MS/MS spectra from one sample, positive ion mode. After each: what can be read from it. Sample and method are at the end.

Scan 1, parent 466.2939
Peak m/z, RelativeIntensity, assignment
95.084, 4, 
121.100, 7, C9H13+
233.233, 5, 
294.285, 13, 
323.264, 6, 
325.275, 100, C20H37O3+
326.280, 32, 
327.266, 4, 
337.107, 5, 
373.122, 3, 
391.148, 7, 
393.142, 4, 
395.135, 3, 
Interpretation: Lipid: LPE 17:1 (C22H44NO7P, [M+H]+). Retention time: 246 s.

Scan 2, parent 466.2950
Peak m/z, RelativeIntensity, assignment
294.281, 12, C19H36NO+
295.285, 3, 
325.277, 100, C20H37O3+
326.280, 23, 
Interpretation: Level 3: LPE 17:1 | C22H44NO7P | [M+H]+. Retention time: 247 s.

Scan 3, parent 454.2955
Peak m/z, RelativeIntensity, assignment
282.280, 12, C18H36NO+
313.275, 100, C19H37O3+
314.279, 21, 
Interpretation: lysophosphatidylethanolamine; LPE 16:0; C21H44NO7P; [M+H]+. Retention time: 253 s.

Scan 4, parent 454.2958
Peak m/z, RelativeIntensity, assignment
282.280, 14, C18H36NO+
313.276, 100, C19H37O3+
314.277, 25, 
Interpretation: LPE 16:0, C21H44NO7P, [M+H]+; lysophosphatidylethanolamine by its class-specific fragments. Branching and the place of the chain on the backbone are not determined. Retention time: 257 s.

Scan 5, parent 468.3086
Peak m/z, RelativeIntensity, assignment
296.296, 15, C19H38NO+
327.290, 100, C20H39O3+
328.295, 19, 
329.302, 6, C20H41O3+
407.263, 3, 
Interpretation: Fragments are those of a lysophosphatidylethanolamine. Mass fits LPE 17:0, C22H46NO7P, as [M+H]+. Retention time: 268 s.

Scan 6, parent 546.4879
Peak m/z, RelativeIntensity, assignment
95.081, 2, 
109.102, 2, C8H13+
135.111, 1, 
137.133, 2, C10H17+
147.109, 2, 
149.130, 1, 
163.150, 3, C12H19+
191.174, 3, 
322.275, 2, C20H36NO2+
336.292, 2, C21H38NO2+
492.459, 1, C35H58N+
510.465, 2, C35H60NO+
511.472, 2, 
526.463, 2, 
528.480, 24, C35H62NO2+
529.485, 7, 
530.481, 2, 
546.487, 100, C35H64NO3+ precursor
Interpretation: Ion formula probably C35H64NO3+. Confidence 0.52. Retention time: 342 s.

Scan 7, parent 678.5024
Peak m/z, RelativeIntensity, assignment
95.083, 3, 
109.097, 3, 
207.214, 4, 
268.267, 12, 
282.279, 5, C18H36NO+
299.257, 7, C18H35O3+
313.278, 8, 
537.488, 100, C34H65O4+
538.492, 49, 
539.493, 10, 
675.486, 5, 
676.470, 7, 
Interpretation: Composition C36H73NO8P+; not identified further. Likely class: Glycerophospholipids. Confidence 1.00. Retention time: 351 s.

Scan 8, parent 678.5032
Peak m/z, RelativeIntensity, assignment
95.080, 9, 
109.096, 7, 
136.052, 3, 
137.133, 5, C10H17+
268.267, 11, 
282.284, 5, 
313.269, 6, 
314.278, 5, 
535.470, 3, 
537.486, 100, C34H65O4+
538.494, 43, 
539.491, 7, 
676.481, 3, 
Interpretation: Composition C36H73NO8P+; not identified further. Confidence 1.00. Retention time: 357 s.

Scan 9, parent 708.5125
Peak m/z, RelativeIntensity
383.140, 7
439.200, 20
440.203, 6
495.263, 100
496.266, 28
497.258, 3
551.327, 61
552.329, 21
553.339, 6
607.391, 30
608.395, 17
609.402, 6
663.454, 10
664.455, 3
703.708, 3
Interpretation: Unassigned. Retention time: 431 s.

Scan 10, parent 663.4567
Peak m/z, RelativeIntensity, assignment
327.076, 7, 
350.221, 5, 
383.146, 13, 
439.204, 39, C26H32O4P+
440.209, 13, 
441.221, 5, 
468.315, 5, 
495.267, 100, C30H40O4P+
496.269, 36, 
497.266, 10, 
540.849, 5, 
551.332, 34, C34H48O4P+
552.339, 17, 
553.363, 5, 
607.391, 10, C38H56O4P+
608.406, 4, 
661.465, 3, 
663.461, 7, C42H64O4P+ precursor
Interpretation: Tentative: Tris(2,4-di-tert-butylphenyl)phosphate (C42H63O4P, [M+H]+), CC(C)(C)c1ccc(OP(=O)(Oc2ccc(C(C)(C)C)cc2C(C)(C)C)Oc2ccc(C(C)(C)C)cc2C(C)(C)C)c(C(C)(C)C)c1, or a close isomer. Retention time: 433 s.

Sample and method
Organism: Streptomyces sp. QL37
Acquired on: microTOF LC
Preparation in this study: Culture extracts diluted 1:10 and analysed by microTOF LC-MS; media controls diluted 1:10 or 1:100.
Genotype: knockout of lugOIV
Medium: minimal medium (MM)
Title: Streptomyces species QL37 standards
Tags: standards, pure compounds
Repository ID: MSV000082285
